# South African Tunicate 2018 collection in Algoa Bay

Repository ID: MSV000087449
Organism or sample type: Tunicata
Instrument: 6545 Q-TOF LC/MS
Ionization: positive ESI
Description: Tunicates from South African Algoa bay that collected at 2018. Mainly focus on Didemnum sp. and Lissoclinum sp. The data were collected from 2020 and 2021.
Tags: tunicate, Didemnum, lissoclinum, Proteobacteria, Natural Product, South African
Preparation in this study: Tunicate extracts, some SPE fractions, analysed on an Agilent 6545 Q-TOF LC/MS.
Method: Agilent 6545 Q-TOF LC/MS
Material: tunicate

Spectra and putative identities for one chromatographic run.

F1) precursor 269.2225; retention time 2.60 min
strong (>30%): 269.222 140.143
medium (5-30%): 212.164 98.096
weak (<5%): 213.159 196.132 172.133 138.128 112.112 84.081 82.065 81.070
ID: Composition C15H29N2O2+; not identified further.
Peak formulas, by exact mass: 269.222 C15H29N2O2+ (precursor) | 213.159 C11H21N2O2+ (loss of C4H8) | 212.164 C12H22NO2+ (loss of C3H7N) | 140.143 C9H18N+ (loss of C6H11NO2) | 112.112 C7H14N+ (loss of C8H15NO2) | 98.096 C6H12N+ (loss of C9H17NO2) | 82.065 C5H8N+ (loss of C10H21NO2)

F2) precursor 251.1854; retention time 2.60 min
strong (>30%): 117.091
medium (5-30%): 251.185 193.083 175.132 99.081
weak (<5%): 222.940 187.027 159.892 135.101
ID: Likely formula C12H26O5 ([M+H]+, ion C12H27O5+).
Peak formulas, by exact mass: 251.185 C12H27O5+ (precursor) | 175.132 C9H19O3+ (loss of C3H8O2) | 117.091 C6H13O2+ (loss of C6H14O3) | 99.081 C6H11O+ (loss of C6H16O4)
Chance of each structure for C12H26O5 [M+H]+: CC(O)COCC(C)OC(C)COCC(C)O (29%) | Tetrapropylene glycol, CC(O)COC(C)COC(C)COC(C)CO (18%) | CC(O)COC(C)COCC(C)OCC(C)O (17%) | 1-[2-[2-(2-hydroxypropoxy)propoxy]propoxy]propan-2-ol, CC(O)COCC(C)OCC(C)OCC(C)O (9%) | 3-[3-[3-(3-hydroxypropoxy)propoxy]propoxy]propan-1-ol, OCCCOCCCOCCCOCCCO (9%) | not listed (18%)

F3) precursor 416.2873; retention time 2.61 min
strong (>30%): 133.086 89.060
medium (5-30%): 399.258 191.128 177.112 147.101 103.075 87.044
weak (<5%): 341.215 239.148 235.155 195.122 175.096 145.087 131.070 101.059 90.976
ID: Likely formula C18H38O9 ([M+NH4]+, ion C18H42NO9+). Likely class: Organooxygen compounds.
Peak formulas, by exact mass: 399.258 C18H39O9+ (loss of NH3) | 191.128 C9H19O4+ | 177.112 C8H17O4+ | 147.101 C7H15O3+ | 133.086 C6H13O3+ | 131.070 C6H11O3+ | 103.075 C5H11O2+ | 89.060 C4H9O2+ | 87.044 C4H7O2+
Chance of each structure for C18H38O9 [M+NH4]+: CC(O)COC(C)COCCOCCOCCOCCOCCOCCO (in silico) (13%) | COCCOCCOCCOCCOCCOCCOCCOCCCO (5%) | COCCOCCOCCOCCOCCOCCOCCOCCOC (5%) | CC(CO)OCC(C)OCCOCCOCCOCCOCCOCCO (in silico) (3%) | not listed (74%)

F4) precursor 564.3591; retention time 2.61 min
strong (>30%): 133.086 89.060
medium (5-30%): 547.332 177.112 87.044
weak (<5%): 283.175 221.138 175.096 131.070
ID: C24H50O13, seen as [M+NH4]+. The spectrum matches dodecaethylene glycol, OCCOCCOCCOCCOCCOCCOCCOCCOCCOCCOCCOCCO (MSI level 2). (Organic oxygen compounds > Organooxygen compounds).
Peak formulas, by exact mass: 547.332 C24H51O13+ (loss of NH3) | 221.138 C10H21O5+ | 177.112 C8H17O4+ | 175.096 C8H15O4+ | 133.086 C6H13O3+ | 131.070 C6H11O3+ | 89.060 C4H9O2+ | 87.044 C4H7O2+

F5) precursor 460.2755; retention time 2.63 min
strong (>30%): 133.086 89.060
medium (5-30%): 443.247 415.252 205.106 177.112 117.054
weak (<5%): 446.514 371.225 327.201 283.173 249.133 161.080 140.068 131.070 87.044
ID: Likely formula C19H38O11 ([M+NH4]+, ion C19H42NO11+).
Peak formulas, by exact mass: 443.247 C19H39O11+ (loss of NH3) | 415.252 C18H39O10+ (loss of CH3NO) | 205.106 C9H17O5+ | 177.112 C8H17O4+ | 133.086 C6H13O3+ | 117.054 C5H9O3+ | 89.060 C4H9O2+
Chance of each structure for C19H38O11 [M+NH4]+: O=COCCOCCOCCOCCOCCOCCOCCOCCOCCO (in silico) (18%) | O=C(O)CCOCCOCCOCCOCCOCCOCCOCCOCCO (12%) | not listed (70%)

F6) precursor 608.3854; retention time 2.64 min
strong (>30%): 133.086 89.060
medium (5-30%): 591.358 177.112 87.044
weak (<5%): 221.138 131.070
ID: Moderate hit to HO-PEG13-OH, OCCOCCOCCOCCOCCOCCOCCOCCOCCOCCOCCOCCOCCO; C26H54O14 as [M+NH4]+. The formula is firmer than the structure.
Peak formulas, by exact mass: 221.138 C10H21O5+ | 177.112 C8H17O4+ | 133.086 C6H13O3+ | 89.060 C4H9O2+ | 87.044 C4H7O2+

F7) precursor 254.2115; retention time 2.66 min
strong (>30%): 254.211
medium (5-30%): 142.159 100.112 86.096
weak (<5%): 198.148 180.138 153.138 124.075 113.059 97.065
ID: Composition C15H28NO2+; not identified further.
Peak formulas, by exact mass: 254.211 C15H28NO2+ (precursor) | 198.148 C11H20NO2+ (loss of C4H8) | 180.138 C11H18NO+ (loss of C4H10O) | 142.159 C9H20N+ (loss of C6H8O2) | 124.075 C7H10NO+ (loss of C8H18O) | 100.112 C6H14N+ (loss of C9H14O2) | 86.096 C5H12N+ (loss of C10H16O2)

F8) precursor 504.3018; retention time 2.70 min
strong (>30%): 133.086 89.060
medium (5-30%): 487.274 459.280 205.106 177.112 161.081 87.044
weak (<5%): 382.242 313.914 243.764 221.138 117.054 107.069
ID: Likely formula C21H42O12 ([M+NH4]+, ion C21H46NO12+). Likely class: Carboxylic acids and derivatives.
Peak formulas, by exact mass: 487.274 C21H43O12+ (loss of NH3) | 459.280 C20H43O11+ (loss of CH3NO) | 221.138 C10H21O5+ | 205.106 C9H17O5+ | 177.112 C8H17O4+ | 161.081 C7H13O4+ | 133.086 C6H13O3+ | 117.054 C5H9O3+ | 89.060 C4H9O2+ | 87.044 C4H7O2+
Chance of each structure for C21H42O12 [M+NH4]+: O=C(O)CCOCCOCCOCCOCCOCCOCCOCCOCCOCCO (15%) | COC(=O)COCCOCCOCCOCCOCCOCCOCCOCCOCCO (7%) | not listed (78%)

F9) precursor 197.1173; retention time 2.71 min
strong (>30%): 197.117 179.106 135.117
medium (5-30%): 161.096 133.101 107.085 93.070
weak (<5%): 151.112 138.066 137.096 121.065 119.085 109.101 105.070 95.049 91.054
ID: Level 2: Loliolide | C11H16O3 | [M+H]+ | CC1(C)CC(O)CC2(C)OC(=O)C=C12. Belongs to Benzofurans.
Peak formulas, by exact mass: 197.117 C11H17O3+ (precursor) | 179.106 C11H15O2+ (loss of H2O) | 161.096 C11H13O+ (loss of 2 H2O) | 151.112 C10H15O+ (loss of CH2O2) | 137.096 C9H13O+ (loss of C2H4O2) | 135.117 C10H15+ (loss of CH2O3) | 133.101 C10H13+ (loss of CH2O2 + H2O) | 121.065 C8H9O+ (loss of C3H8O2) | 119.085 C9H11+ (loss of C2H6O3) | 109.101 C8H13+ (loss of C3H4O3) | 107.085 C8H11+ (loss of C3H6O3) | 105.070 C8H9+ (loss of C3H8O3) | 95.049 C6H7O+ (loss of C5H10O2) | 93.070 C7H9+ (loss of C4H8O3) | 91.054 C7H7+ (loss of C4H10O3)

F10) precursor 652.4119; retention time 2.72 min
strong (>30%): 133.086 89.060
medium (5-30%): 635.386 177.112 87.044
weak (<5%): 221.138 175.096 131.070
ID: Tentative: HO-PEG14-OH (C28H58O15, [M+NH4]+), OCCOCCOCCOCCOCCOCCOCCOCCOCCOCCOCCOCCOCCOCCO, or a close isomer.
Peak formulas, by exact mass: 635.386 C28H59O15+ (loss of NH3) | 221.138 C10H21O5+ | 177.112 C8H17O4+ | 175.096 C8H15O4+ | 133.086 C6H13O3+ | 131.070 C6H11O3+ | 89.060 C4H9O2+ | 87.044 C4H7O2+

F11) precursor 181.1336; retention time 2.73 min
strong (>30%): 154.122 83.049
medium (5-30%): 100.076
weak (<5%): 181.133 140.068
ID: Composition C10H17N2O+; not identified further.
Peak formulas, by exact mass: 181.133 C10H17N2O+ (precursor) | 154.122 C9H16NO+ (loss of HCN) | 100.076 C5H10NO+ (loss of C5H7N) | 83.049 C5H7O+ (loss of C5H10N2)
Chance of each structure for C10H16N2O [M+H]+: CC(C)C(C#N)NC(=O)C1(C)CC1 (13%) | N-[(1S)-1-cyano-2-methylpropyl]-2-methylbut-2-enamide, CC=C(C)C(=O)NC(C#N)C(C)C (3%) | not listed (84%)

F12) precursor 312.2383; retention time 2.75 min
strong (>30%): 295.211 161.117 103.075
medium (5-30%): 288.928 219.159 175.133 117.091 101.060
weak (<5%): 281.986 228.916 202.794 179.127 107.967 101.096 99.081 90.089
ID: Likely formula C14H30O6 ([M+NH4]+, ion C14H34NO6+). Likely class: Organooxygen compounds.
Peak formulas, by exact mass: 295.211 C14H31O6+ (loss of NH3) | 219.159 C11H23O4+ (loss of C3H11NO2) | 179.127 C8H19O4+ (loss of C6H15NO2) | 161.117 C8H17O3+ (loss of C6H17NO3) | 117.091 C6H13O2+ (loss of C8H21NO4) | 103.075 C5H11O2+ | 101.060 C5H9O2+
Chance of each structure for C14H30O6 [M+NH4]+: OCCCOCCCOCCCOCCOCCCO (in silico) (10%) | OCCCOCCCOCCCOCCCOCCO (in silico) (3%) | not listed (87%)

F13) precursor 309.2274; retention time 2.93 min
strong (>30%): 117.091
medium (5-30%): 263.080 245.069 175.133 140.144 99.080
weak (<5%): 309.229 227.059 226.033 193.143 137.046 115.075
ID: Likely formula C15H32O6 ([M+H]+, ion C15H33O6+). Likely class: Organooxygen compounds.
Peak formulas, by exact mass: 309.229 C15H33O6+ (precursor) | 175.133 C9H19O3+ (loss of C6H14O3) | 117.091 C6H13O2+ (loss of C9H20O4) | 99.080 C6H11O+
Chance of each structure for C15H32O6 [M+H]+: PPG (5), CC(O)COC(C)COC(C)COC(C)COC(C)CO (19%) | OCCCOCCCOCCCOCCCOCCCO (10%) | CC(O)COCC(C)OC(C)COCC(C)OC(C)CO (8%) | CC(O)COC(C)COCC(C)OCC(C)OCC(C)O (5%) | CC(O)COCC(C)OCC(C)OCC(C)OCC(C)O (in silico) (3%) | not listed (55%)

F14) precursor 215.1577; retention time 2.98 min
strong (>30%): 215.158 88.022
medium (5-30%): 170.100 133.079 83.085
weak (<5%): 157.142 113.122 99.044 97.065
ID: Likely formula C11H22N2S ([M+H]+, ion C11H23N2S+). Likely class: Thioureas.
Peak formulas, by exact mass: 215.158 C11H23N2S+ (precursor) | 170.100 C9H16NS+ (loss of C2H7N) | 133.079 C5H13N2S+ (loss of C6H10) | 88.022 C3H6NS+ (loss of C8H17N) | 83.085 C6H11+ (loss of C5H12N2S)
Chance of each structure for C11H22N2S [M+H]+: CCN(C(=S)N(C)C)C1CCCCC1 (in silico) (15%) | not listed (85%)

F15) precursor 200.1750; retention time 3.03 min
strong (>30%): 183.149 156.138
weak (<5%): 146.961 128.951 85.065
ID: Composition C10H22N3O+; not identified further.
Peak formulas, by exact mass: 183.149 C10H19N2O+ (loss of NH3) | 156.138 C9H18NO+ (loss of CH4N2)

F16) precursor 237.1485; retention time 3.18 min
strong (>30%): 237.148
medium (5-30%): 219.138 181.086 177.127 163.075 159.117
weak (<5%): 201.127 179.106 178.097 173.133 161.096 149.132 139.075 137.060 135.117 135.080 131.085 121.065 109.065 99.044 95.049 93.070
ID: Composition C14H21O3+; not identified further.
Peak formulas, by exact mass: 237.148 C14H21O3+ (precursor) | 219.138 C14H19O2+ (loss of H2O) | 201.127 C14H17O+ (loss of 2 H2O) | 181.086 C10H13O3+ (loss of C4H8) | 179.106 C11H15O2+ (loss of C3H6O) | 177.127 C12H17O+ (loss of C2H4O2) | 173.133 C13H17+ (loss of CH2O2 + H2O) | 163.075 C10H11O2+ (loss of C4H10O) | 161.096 C11H13O+ (loss of C3H8O2) | 159.117 C12H15+ (loss of C2H6O3) | 149.132 C11H17+ (loss of C3H4O3) | 139.075 C8H11O2+ (loss of C6H10O) | 137.060 C8H9O2+ (loss of C6H12O) | 135.117 C10H15+ (loss of C4H6O3) | 135.080 C9H11O+ (loss of C5H10O2) | 131.085 C10H11+ (loss of C4H10O3) | 121.065 C8H9O+ (loss of C6H12O2) | 109.065 C7H9O+ (loss of C7H12O2) | 99.044 C5H7O2+ (loss of C9H14O) | 95.049 C6H7O+ (loss of C8H14O2) | 93.070 C7H9+ (loss of C7H12O3)

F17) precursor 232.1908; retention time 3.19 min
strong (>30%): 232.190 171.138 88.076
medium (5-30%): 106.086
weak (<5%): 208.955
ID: Likely formula C12H25NO3 ([M+H]+, ion C12H26NO3+). Likely class: Fatty Acyls.
Peak formulas, by exact mass: 232.190 C12H26NO3+ (precursor) | 171.138 C10H19O2+ (loss of C2H7NO) | 106.086 C4H12NO2+ (loss of C8H14O) | 88.076 C4H10NO+ (loss of C8H16O2)
Chance of each structure for C12H25NO3 [M+H]+: N,N-bis(2-hydroxyethyl)octanamide, CCCCCCCC(=O)N(CCO)CCO (41%) | 2-(2-hydroxyethylamino)ethyl octanoate, CCCCCCCC(=O)OCCNCCO (20%) | not listed (39%)

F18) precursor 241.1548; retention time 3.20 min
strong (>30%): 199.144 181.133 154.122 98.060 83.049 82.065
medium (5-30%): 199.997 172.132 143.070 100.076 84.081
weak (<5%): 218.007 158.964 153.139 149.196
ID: Ion formula probably C12H21N2O3+.
Peak formulas, by exact mass: 199.144 C10H19N2O2+ (loss of C2H2O) | 181.133 C10H17N2O+ (loss of C2H4O2) | 172.132 C9H18NO2+ (loss of C3H3NO) | 154.122 C9H16NO+ (loss of C3H5NO2) | 143.070 C7H11O3+ (loss of C5H10N2) | 100.076 C5H10NO+ (loss of C7H11NO2) | 98.060 C5H8NO+ (loss of C7H13NO2) | 84.081 C5H10N+ (loss of C7H11NO3) | 83.049 C5H7O+ (loss of C7H14N2O2) | 82.065 C5H8N+ (loss of C7H13NO3)

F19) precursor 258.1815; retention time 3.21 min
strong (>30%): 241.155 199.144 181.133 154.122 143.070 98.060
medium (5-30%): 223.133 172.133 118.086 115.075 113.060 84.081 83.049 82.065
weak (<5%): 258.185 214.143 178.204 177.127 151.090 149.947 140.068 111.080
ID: Likely formula C12H20N2O3 ([M+NH4]+, ion C12H24N3O3+).
Peak formulas, by exact mass: 241.155 C12H21N2O3+ (loss of NH3) | 214.143 C11H20NO3+ (loss of CH4N2) | 199.144 C10H19N2O2+ (loss of C2H5NO) | 181.133 C10H17N2O+ (loss of C2H7NO2) | 172.133 C9H18NO2+ (loss of C3H6N2O) | 154.122 C9H16NO+ (loss of C3H8N2O2) | 143.070 C7H11O3+ (loss of C5H13N3) | 118.086 C5H12NO2+ (loss of C7H12N2O) | 115.075 C6H11O2+ (loss of C6H13N3O) | 113.060 C6H9O2+ (loss of C6H15N3O) | 111.080 C7H11O+ (loss of C5H13N3O2) | 98.060 C5H8NO+ (loss of C7H16N2O2) | 84.081 C5H10N+ (loss of C7H14N2O3) | 83.049 C5H7O+ (loss of C7H17N3O2) | 82.065 C5H8N+ (loss of C7H16N2O3)

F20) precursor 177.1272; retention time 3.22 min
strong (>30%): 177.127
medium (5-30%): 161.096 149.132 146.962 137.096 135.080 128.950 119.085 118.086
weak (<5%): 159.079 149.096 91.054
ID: Composition C12H17O+; not identified further.
Peak formulas, by exact mass: 177.127 C12H17O+ (precursor) | 161.096 C11H13O+ (loss of CH4) | 149.132 C11H17+ (loss of CO) | 149.096 C10H13O+ (loss of C2H4) | 137.096 C9H13O+ (loss of C3H4) | 135.080 C9H11O+ (loss of C3H6) | 119.085 C9H11+ (loss of C3H6O) | 91.054 C7H7+ (loss of C5H10O)

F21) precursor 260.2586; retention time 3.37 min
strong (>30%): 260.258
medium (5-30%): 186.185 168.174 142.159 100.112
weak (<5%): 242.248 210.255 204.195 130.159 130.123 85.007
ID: Likely formula C15H33NO2 ([M+H]+, ion C15H34NO2+).
Peak formulas, by exact mass: 260.258 C15H34NO2+ (precursor) | 242.248 C15H32NO+ (loss of H2O) | 204.195 C11H26NO2+ (loss of C4H8) | 186.185 C11H24NO+ (loss of C4H10O) | 142.159 C9H20N+ (loss of C6H14O2) | 130.159 C8H20N+ (loss of C7H14O2) | 130.123 C7H16NO+ (loss of C8H18O) | 100.112 C6H14N+ (loss of C9H20O2)
Chance of each structure for C15H33NO2 [M+H]+: 1-butoxy-3-(dibutylamino)propan-2-ol, CCCCOCC(O)CN(CCCC)CCCC (45%) | not listed (55%)

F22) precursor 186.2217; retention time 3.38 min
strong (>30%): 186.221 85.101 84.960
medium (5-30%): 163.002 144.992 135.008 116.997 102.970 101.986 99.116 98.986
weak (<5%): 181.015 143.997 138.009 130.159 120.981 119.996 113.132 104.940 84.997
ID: Composition C12H28N+; not identified further. Likely class: Organonitrogen compounds.
Peak formulas, by exact mass: 186.221 C12H28N+ (precursor) | 113.132 C8H17+ (loss of C4H11N) | 99.116 C7H15+ (loss of C5H13N) | 85.101 C6H13+ (loss of C6H15N)

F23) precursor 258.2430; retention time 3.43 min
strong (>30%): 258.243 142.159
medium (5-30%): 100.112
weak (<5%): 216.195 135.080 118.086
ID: Likely formula C15H31NO2 ([M+H]+, ion C15H32NO2+).
Peak formulas, by exact mass: 258.243 C15H32NO2+ (precursor) | 142.159 C9H20N+ (loss of C6H12O2) | 100.112 C6H14N+ (loss of C9H18O2)

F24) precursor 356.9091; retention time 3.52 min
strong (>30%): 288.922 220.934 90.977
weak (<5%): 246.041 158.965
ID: No annotation.

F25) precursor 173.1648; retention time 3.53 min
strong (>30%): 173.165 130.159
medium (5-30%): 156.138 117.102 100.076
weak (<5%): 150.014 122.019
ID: Likely formula C9H20N2O ([M+H]+, ion C9H21N2O+). Likely class: Organic carbonic acids and derivatives.
Peak formulas, by exact mass: 173.165 C9H21N2O+ (precursor) | 156.138 C9H18NO+ (loss of NH3) | 130.159 C8H20N+ (loss of HNCO) | 117.102 C5H13N2O+ (loss of C4H8) | 100.076 C5H10NO+ (loss of C4H11N)
Chance of each structure for C9H20N2O [M+H]+: 1,1-dibutylurea, CCCCN(CCCC)C(N)=O (46%) | not listed (54%)
